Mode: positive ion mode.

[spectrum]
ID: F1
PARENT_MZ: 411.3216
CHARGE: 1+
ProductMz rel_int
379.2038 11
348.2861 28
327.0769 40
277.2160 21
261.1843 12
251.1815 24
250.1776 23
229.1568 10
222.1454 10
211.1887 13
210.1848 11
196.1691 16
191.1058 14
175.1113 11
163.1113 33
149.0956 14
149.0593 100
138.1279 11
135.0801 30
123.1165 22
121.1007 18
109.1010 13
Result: The ion is C23H43N2O4+. Another ion of the same compound would help confirm this. Confidence 0.90. RT 19.5 min.
Peaks:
  277.2160: C18H29O2+
  210.1848: C13H24NO+
  196.1691: C12H22NO+
  191.1058: C12H15O2+
  175.1113: C12H15O+
  163.1113: C11H15O+
  149.0956: C10H13O+
  149.0593: C9H9O2+
  138.1279: C9H16N+
  135.0801: C9H11O+
  123.1165: C9H15+
  121.1007: C9H13+
  109.1010: C8H13+

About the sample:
Organism or sample type: Homo sapiens
Acquired on: LTQ Orbitrap Velos
This injection: method: lipidomics LC-MS/MS, HSST3 column, positive mode; treatment: icMERS-CoV infection; time: 12 h; material: primary lung fibroblasts
Title: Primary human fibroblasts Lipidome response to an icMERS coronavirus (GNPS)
